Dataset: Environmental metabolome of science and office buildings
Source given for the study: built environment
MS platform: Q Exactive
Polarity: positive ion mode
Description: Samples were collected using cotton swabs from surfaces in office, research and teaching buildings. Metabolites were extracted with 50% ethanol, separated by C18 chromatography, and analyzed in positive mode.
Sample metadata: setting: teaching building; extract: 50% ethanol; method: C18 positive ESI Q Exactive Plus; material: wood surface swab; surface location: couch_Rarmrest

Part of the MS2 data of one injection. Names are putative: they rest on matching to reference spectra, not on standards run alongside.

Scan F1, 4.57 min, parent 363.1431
w (up to 10%): 323.0796 / 168.0733 / 197.0123 / 95.0854 [C7H11+] / 333.1329 [C18H21O6+ (CH2O lost)] / 191.0699 / 125.0959 / 99.0439. m (10 to 50%): 318.1093 [C17H18O6+•]. s (over 50%): 167.0701 [C9H11O3+].
Annotation: C19H23O7+; most likely C19H22O7 as [M+H]+. No structure assigned.

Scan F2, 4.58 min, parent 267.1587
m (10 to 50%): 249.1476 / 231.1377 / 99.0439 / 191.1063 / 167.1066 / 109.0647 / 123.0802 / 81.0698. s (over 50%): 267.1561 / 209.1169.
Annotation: Not annotated.

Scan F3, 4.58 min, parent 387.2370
m (10 to 50%): 55.0545 [C4H7+] / 83.0854 [C6H11+] / 107.0854 [C8H11+] / 79.0541 [C6H7+] / 143.1065 [C8H15O2+] / 67.0543 [C5H7+]. s (over 50%): 125.0959 [C8H13O+] / 97.1011 [C7H13+] / 189.1119 [C9H17O4+] / 387.2372 [precursor].
Annotation: Ion formula C20H35O7+; adduct and structure open.

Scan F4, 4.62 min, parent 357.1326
m (10 to 50%): 125.0959 [C8H13O+] / 97.1010 [C7H13+] / 83.0854 [C6H11+] / 327.1220 [C19H19O5+ (CH2O lost)] / 203.0700 [C12H11O3+] / 67.0543 [C5H7+]. s (over 50%): 95.0854 [C7H11+] / 137.0595 [C8H9O2+] / 357.1319 [precursor] / 307.0957 [C19H15O4+ (CH6O2 lost)].
Annotation: Ion formula C20H21O6+; adduct and structure open.

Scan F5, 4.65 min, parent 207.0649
w (up to 10%): 192.0414 [C10H8O4+•] / 136.0517 [C8H8O2+•] / 91.0541 [C7H7+] / 84.9596. m (10 to 50%): 179.0700 [C10H11O3+ (CO lost)] / 147.0438 [C9H7O2+ (C2H4O2 lost)] / 164.0464 [C9H8O3+•] / 119.0490 [C8H7O+ (C3H4O3 lost)] / 151.0750 [C9H11O2+ (C2O2 lost)]. s (over 50%): 207.0648 [precursor].
Annotation: C11H11O4+; most likely C11H10O4 as [M+H]+. No structure assigned.

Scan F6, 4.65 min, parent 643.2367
m (10 to 50%): 417.1534 [C22H25O8+] / 263.0913 [C14H15O5+] / 225.0749 [C11H13O5+] / 235.0960 [C13H15O4+] / 173.0595 [C11H9O2+] / 233.0804 [C13H13O4+] / 385.1273 [C21H21O7+]. s (over 50%): 181.0492 [C9H9O4+] / 191.0700 [C11H11O3+] / 167.0700 [C9H11O3+].
Annotation: C33H38O13, seen as [M+H]+. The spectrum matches HDPP-syringaresinol, OCC(Oc1c(OC)cc(C2OCC3C(c4cc(OC)c(O)c(OC)c4)OCC23)cc1OC)C(=O)c1cc(OC)c(O)c(OC)c1 (MSI level 2).

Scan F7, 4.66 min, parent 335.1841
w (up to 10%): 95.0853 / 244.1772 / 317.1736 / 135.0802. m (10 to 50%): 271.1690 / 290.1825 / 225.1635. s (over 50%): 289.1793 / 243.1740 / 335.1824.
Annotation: Not annotated.

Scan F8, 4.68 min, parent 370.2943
w (up to 10%): 81.0698 [C6H9+] / 98.0963 [C6H12N+] / 154.1588 [C10H20N+] / 217.1430 / 73.0840. m (10 to 50%): 123.1166 [C9H15+]. s (over 50%): 370.2946 [precursor] / 72.0807 [C4H10N+].
Annotation: Putatively Methyl 1,2,2,6,6-pentamethyl-4-piperidinyl sebacate (C21H39NO4, [M+H]+): COC(=O)CCCCCCCCC(=O)OC1CC(C)(C)N(C)C(C)(C)C1

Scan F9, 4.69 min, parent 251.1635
m (10 to 50%): 151.1115 [C10H15O+] / 99.0440 [C5H7O2+] / 107.0854 [C8H11+]. s (over 50%): 251.1636 [precursor] / 125.0960 [C8H13O+] / 133.1010 [C10H13+] / 233.1531 [C15H21O2+ (H2O lost)] / 93.0698 [C7H9+] / 123.0803 [C8H11O+] / 169.1220 [C10H17O2+ (C5H6O lost)].
Annotation: Ion formula C15H23O3+; adduct and structure open.

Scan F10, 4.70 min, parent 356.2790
w (up to 10%): 81.0698 [C6H9+] / 84.0806 [C5H10N+] / 217.1429 / 95.0853. m (10 to 50%): 123.1166 [C9H15+] / 140.1431 [C9H18N+]. s (over 50%): 356.2787 [precursor] / 58.0653 [C3H8N+].
Annotation: Ion formula C20H38NO4+; adduct and structure open. Likely class: Fatty Acyls.

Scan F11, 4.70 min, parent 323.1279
w (up to 10%): 305.1753 / 282.1197 / 265.0857 [C17H13O3+ (C3H6O lost)] / 193.1011 [C15H13+]. m (10 to 50%): 176.0830 [C11H12O2+•] / 323.1278 [precursor] / 160.1117 / 136.0755 / 175.0751 [C11H11O2+]. s (over 50%): 281.1167 [C18H17O3+ (C2H2O lost)].
Annotation: Ion formula C20H19O4+; adduct and structure open.

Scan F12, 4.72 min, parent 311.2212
s (over 50%): 275.2000 [C18H27O2+ (2 H2O lost)] / 125.0959 [C8H13O+] / 293.2104 [C18H29O3+ (H2O lost)] / 99.0440 [C5H7O2+] / 107.0854 [C8H11+] / 95.0854 [C7H11+] / 123.0803 [C8H11O+] / 81.0698 [C6H9+] / 93.0697 [C7H9+] / 109.1011 [C8H13+].
Annotation: Ion formula C18H31O4+; adduct and structure open.

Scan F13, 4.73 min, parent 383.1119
w (up to 10%): 323.0910 [C19H15O5+ (C2H4O2 lost)] / 99.0803 [C6H11O+] / 99.0439 [C5H7O2+] / 293.0800 [C18H13O4+ (C3H6O3 lost)] / 306.0843 / 307.0955 [C19H15O4+ (C2H4O3 lost)]. m (10 to 50%): 305.0804 [C19H13O4+ (C2H6O3 lost)] / 277.0856 [C18H13O3+] / 321.0755 [C19H13O5+ (C2H6O2 lost)]. s (over 50%): 383.1117 [precursor].
Annotation: Ion formula C21H19O7+; adduct and structure open.

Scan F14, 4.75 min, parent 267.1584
m (10 to 50%): 249.1483 [C15H21O3+ (H2O lost)] / 99.0439 [C5H7O2+] / 231.1376 [C15H19O2+ (2 H2O lost)] / 99.0802 [C6H11O+] / 249.1844 / 191.1064 [C12H15O2+ (C3H8O2 lost)] / 109.0646 [C7H9O+] / 81.0698 [C6H9+]. s (over 50%): 267.1574 [precursor] / 209.1167 [C12H17O3+ (C3H6O lost)].
Annotation: Ion formula C15H23O4+; adduct and structure open.

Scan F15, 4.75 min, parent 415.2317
w (up to 10%): 67.0542 [C5H7+]. m (10 to 50%): 227.1272 [C12H19O4+] / 83.0853 [C6H11+] / 107.0853 [C8H11+] / 55.0544 [C4H7+] / 171.1011 [C9H15O3+]. s (over 50%): 125.0958 [C8H13O+] / 97.1010 [C7H13+] / 189.1117 [C9H17O4+] / 415.2319 [precursor].
Annotation: Ion formula C21H35O8+; adduct and structure open.

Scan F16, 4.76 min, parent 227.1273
w (up to 10%): 109.1010 [C8H13+] / 67.0542 [C5H7+] / 107.0853 [C8H11+] / 55.0544 [C4H7+]. m (10 to 50%): 167.0699 [C9H11O3+ (C3H8O lost)] / 125.0959 [C8H13O+] / 97.1010 [C7H13+] / 189.1118 [C9H17O4+ (C3H2 lost)] / 177.0543. s (over 50%): 227.1272 [precursor].
Annotation: Ion formula C12H19O4+; adduct and structure open. May be an in-source fragment.

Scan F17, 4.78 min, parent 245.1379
m (10 to 50%): 83.0854 [C6H11+] / 107.0853 [C8H11+] / 55.0544 [C4H7+] / 57.0337 [C3H5O+] / 171.1011 [C9H15O3+ (C3H6O2 lost)] / 67.0542 [C5H7+]. s (over 50%): 245.1376 [precursor] / 125.0959 [C8H13O+] / 189.1118 [C9H17O4+ (C3H4O lost)] / 97.1010 [C7H13+].
Annotation: Ion formula C12H21O5+; adduct and structure open.

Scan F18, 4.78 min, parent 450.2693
w (up to 10%): 246.1415 / 107.0853 [C8H11+]. m (10 to 50%): 125.0959 [C8H13O+] / 415.2320 [C21H35O8+ (H2O + NH3 lost)] / 97.1010 [C7H13+] / 397.2213 [C21H33O7+ (2 H2O + NH3 lost)] / 171.1011 [C9H15O3+]. s (over 50%): 245.1380 [C12H21O5+] / 227.1274 [C12H19O4+] / 189.1119 [C9H17O4+].
Annotation: Tentative composition C21H40NO9+.

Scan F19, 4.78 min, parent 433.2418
m (10 to 50%): 97.1010 [C7H13+] / 415.2322 [C21H35O8+ (H2O lost)] / 397.2211 [C21H33O7+ (2 H2O lost)] / 107.0854 [C8H11+] / 171.1013 [C9H15O3+] / 83.0854 [C6H11+]. s (over 50%): 245.1379 [C12H21O5+] / 227.1274 [C12H19O4+] / 189.1118 [C9H17O4+] / 125.0959 [C8H13O+].
Annotation: Tentative composition C21H37O9+.

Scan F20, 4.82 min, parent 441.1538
m (10 to 50%): 215.1274 / 322.1191 [C20H18O4+•] / 151.0751 [C9H11O2+] / 334.1191 [C21H18O4+•] / 405.1325 [C24H21O6+ (2 H2O lost)] / 319.0957 [C20H15O4+] / 321.1117 [C20H17O4+] / 303.1007 [C20H15O3+] / 353.1338. s (over 50%): 352.1299 [C21H20O5+•].
Annotation: Tentative composition C24H25O8+.

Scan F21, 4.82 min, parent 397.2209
m (10 to 50%): 227.1273 [C12H19O4+] / 245.1377 [C12H21O5+] / 107.0854 [C8H11+] / 67.0542 [C5H7+] / 171.1012 [C9H15O3+] / 83.0854 [C6H11+]. s (over 50%): 397.2205 [precursor] / 189.1118 [C9H17O4+] / 125.0959 [C8H13O+] / 97.1010 [C7H13+].
Annotation: Tentative composition C21H33O7+. This ion alone may not settle the call.

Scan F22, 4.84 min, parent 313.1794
w (up to 10%): 211.1114 [C15H15O+] / 197.0958 [C14H13O+] / 186.0992 / 145.0646 [C10H9O+] / 157.1009 [C12H13+] / 252.1505. m (10 to 50%): 159.0801 [C11H11O+] / 267.1738 [C19H23O+ (CH2O2 lost)]. s (over 50%): 313.1791 [precursor] / 185.0958 [C13H13O+].
Annotation: Ion formula C20H25O3+; adduct and structure open. Likely class: Prenol lipids.

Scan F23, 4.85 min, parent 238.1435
w (up to 10%): 59.0493 [C3H7O+] / 179.1257 / 109.0648 [C7H9O+] / 137.0959 [C9H13O+] / 89.0596 / 95.0854. m (10 to 50%): 163.0751 [C10H11O2+ (C3H9NO lost)] / 105.0334 [C7H5O+]. s (over 50%): 238.1434 [precursor] / 178.1224 [C11H16NO+ (C2H4O2 lost)].
Annotation: Ion formula C13H20NO3+; adduct and structure open.

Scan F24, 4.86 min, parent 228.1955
m (10 to 50%): 83.0854 [C6H11+] / 81.0698 [C6H9+] / 67.0542 [C5H7+] / 97.1011 [C7H13+] / 193.1585 [C13H21O+ (H2O + NH3 lost)] / 133.1010 [C10H13+ (C3H13NO2 lost)] / 228.1958 [precursor]. s (over 50%): 109.1010 [C8H13+] / 95.0854 [C7H11+] / 175.1478 [C13H19+ (2 H2O + NH3 lost)].
Annotation: Ion formula C13H26NO2+; adduct and structure open. Likely class: Fatty Acyls.

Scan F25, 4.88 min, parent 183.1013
m (10 to 50%): 165.0907 [C10H13O2+ (H2O lost)] / 125.0595 [C7H9O2+ (C3H6O lost)] / 155.0700 [C8H11O3+ (C2H4 lost)] / 123.0802 [C8H11O+ (C2H4O2 lost)] / 137.0959 [C9H13O+ (CH2O2 lost)] / 113.9635 / 183.1015 [precursor] / 95.0854 [C7H11+ (C3H4O3 lost)]. s (over 50%): 123.0438 [C7H7O2+ (C3H8O lost)] / 95.0490 [C6H7O+ (C4H8O2 lost)].
Annotation: Ion formula C10H15O3+; adduct and structure open.

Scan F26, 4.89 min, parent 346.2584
m (10 to 50%): 81.0698 [C6H9+] / 109.1010 [C8H13+] / 69.0698 [C5H9+] / 107.0853 [C8H11+] / 211.1327 / 271.2260 [C16H31O3+ (C2H5NO2 lost)] / 83.0854 [C6H11+]. s (over 50%): 76.0392 [C2H6NO2+] / 293.2105 [C18H29O3+ (2 H2O + NH3 lost)] / 95.0854 [C7H11+].
Annotation: C18H36NO5+; most likely C18H35NO5 as [M+H]+. No structure assigned. Likely class: Carboxylic acids and derivatives.

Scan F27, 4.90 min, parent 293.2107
m (10 to 50%): 151.1115 [C10H15O+] / 95.0490 [C6H7O+] / 275.2000 [C18H27O2+ (H2O lost)] / 99.0803 [C6H11O+] / 95.0853 [C7H11+] / 149.0958 [C10H13O+] / 93.0697 [C7H9+] / 81.0698 [C6H9+] / 107.0853 [C8H11+]. s (over 50%): 293.2106 [precursor].
Annotation: Ion formula C18H29O3+; adduct and structure open.

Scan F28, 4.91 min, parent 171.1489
w (up to 10%): 83.0854 [C6H11+ (C3H8N2O lost)] / 153.0907 / 107.0854 [C8H11+ (CH8N2O lost)]. m (10 to 50%): 72.0443 [C3H6NO+ (C6H13N lost)] / 130.0497 / 84.0443 [C4H6NO+ (C5H13N lost)] / 148.0181 / 148.9768. s (over 50%): 171.1489 [precursor] / 89.0708 [C3H9N2O+ (C6H10 lost)].
Annotation: C9H19N2O+; most likely C9H18N2O as [M+H]+. No structure assigned.
Ranked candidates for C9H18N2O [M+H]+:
0.14 3-Cyclohexyl-1,1-dimethylurea, CN(C)C(=O)NC1CCCCC1
0.86 none of these

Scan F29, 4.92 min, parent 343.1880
m (10 to 50%): 83.0854 [C6H11+] / 55.0545 [C4H7+] / 163.0751 [C10H11O2+] / 199.0728 [C6H16O5P+] / 124.9996 [C2H6O4P+]. s (over 50%): 57.0701 [C4H9+] / 243.0988 [C8H20O6P+] / 143.0102 [C2H8O5P+] / 98.9840 [H4O4P+] / 101.0960 [C6H13O+].
Annotation: C14H32O7P+; most likely C14H31O7P as [M+H]+. No structure assigned. Likely class: Organic phosphoric acids and derivatives.
Ranked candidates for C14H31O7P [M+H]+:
0.30 bis(2-butoxyethyl) 2-hydroxyethyl phosphate, CCCCOCCOP(=O)(OCCO)OCCOCCCC
0.11 CCCCOCCOCCOP(=O)(O)OCCOCCCC (in silico)
0.59 none of these

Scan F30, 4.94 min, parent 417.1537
w (up to 10%): 191.0698 [C11H11O3+] / 97.1011 [C7H13+]. m (10 to 50%): 181.0492 [C9H9O4+] / 417.1536 [precursor] / 173.0595 [C11H9O2+] / 99.0439 [C5H7O2+] / 387.1432 [C21H23O7+ (CH2O lost)] / 125.0959 [C8H13O+] / 233.0803 [C13H13O4+]. s (over 50%): 167.0700 [C9H11O3+].
Annotation: Ion formula C22H25O8+; adduct and structure open.

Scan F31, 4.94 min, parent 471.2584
m (10 to 50%): 125.0959 [C8H13O+] / 97.1010 [C7H13+] / 181.1219 [C11H17O2+] / 163.1115 [C11H15O+] / 191.1064 [C12H15O2+] / 189.1117 [C9H17O4+] / 111.0439 [C6H7O2+] / 453.2466 [C24H37O8+ (H2O lost)]. s (over 50%): 227.1273 [C12H19O4+] / 471.2578 [precursor].
Annotation: Tentative composition C24H39O9+.

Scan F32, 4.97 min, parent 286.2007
w (up to 10%): 93.0698 [C7H9+]. m (10 to 50%): 95.0854 [C7H11+] / 86.0963 [C5H12N+] / 132.1018 [C6H14NO2+] / 137.0959 [C9H13O+] / 109.1011 [C8H13+] / 119.0853 [C9H11+] / 240.2318. s (over 50%): 155.1064 [C9H15O2+] / 113.0595 [C6H9O2+].
Annotation: Ion formula C15H28NO4+; adduct and structure open. Likely class: Carboxylic acids and derivatives.

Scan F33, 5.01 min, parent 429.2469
m (10 to 50%): 81.0698 [C6H9+] / 241.1429 [C13H21O4+] / 227.1273 [C12H19O4+]. s (over 50%): 429.2480 [precursor] / 125.0959 [C8H13O+] / 97.1011 [C7H13+] / 139.1116 [C9H15O+] / 189.1119 [C9H17O4+] / 203.1274 [C10H19O4+] / 121.1010 [C9H13+].
Annotation: Ion formula C22H37O8+; adduct and structure open.

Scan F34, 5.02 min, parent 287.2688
w (up to 10%): 227.2195 / 88.0755. m (10 to 50%): 113.0595 [C6H9O2+] / 287.2686 [precursor] / 270.2422 [C16H32NO2+ (NH3 lost)]. s (over 50%): 226.2161 [C14H28NO+ (C2H7NO lost)].
Annotation: C16H35N2O2+; most likely C16H34N2O2 as [M+H]+. No structure assigned.

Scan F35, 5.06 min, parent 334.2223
m (10 to 50%): 299.1850 [C16H27O5+ (H2O + NH3 lost)] / 95.0854 [C7H11+] / 281.1747 [C16H25O4+ (2 H2O + NH3 lost)]. s (over 50%): 129.0544 [C6H9O3+] / 111.0438 [C6H7O2+] / 147.0649 [C6H11O4+] / 171.1376 [C10H19O2+] / 101.0596 [C5H9O2+] / 153.1270 [C10H17O+] / 135.1167 [C10H15+].
Annotation: C16H32NO6+; most likely C16H28O6 as [M+NH4]+. No structure assigned.

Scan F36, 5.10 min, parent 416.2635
m (10 to 50%): 175.1114 [C12H15O+] / 181.0492 [C9H9O4+] / 101.0596 [C5H9O2+] / 125.0959 [C8H13O+] / 133.1010 [C10H13+] / 189.1119 [C9H17O4+]. s (over 50%): 211.1326 [C12H19O3+] / 99.0439 [C5H7O2+] / 167.0700 [C9H11O3+] / 193.1221 [C12H17O2+].
Annotation: C21H38NO7+; most likely C21H34O7 as [M+NH4]+. No structure assigned.

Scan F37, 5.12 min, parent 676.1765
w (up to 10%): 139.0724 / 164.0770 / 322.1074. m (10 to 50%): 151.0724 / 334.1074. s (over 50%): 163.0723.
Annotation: Unknown.

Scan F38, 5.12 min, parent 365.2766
w (up to 10%): 308.2747 / 263.2173 / 241.2353 / 123.0416 / 303.2391. m (10 to 50%): 307.2714 [C17H36N2NaO+ (C2H2O2 lost)] / 126.0524 [C4H9NNaO2+] / 262.2138 [C15H29NNaO+] / 240.2318 [C15H30NO+]. s (over 50%): 365.2766 [precursor].
Annotation: Lauramidopropyl betaine, CCCCCCCCCCCC(=O)NCCC[N+](C)(C)CC(=O)[O-] or a close isomer (C19H38N2O3, [M+Na]+). Likely class: Carboxylic acids and derivatives.
Ranked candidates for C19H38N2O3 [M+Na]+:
0.94 Lauramidopropyl betaine, CCCCCCCCCCCC(=O)NCCC[N+](C)(C)CC(=O)[O-]
0.06 none of these
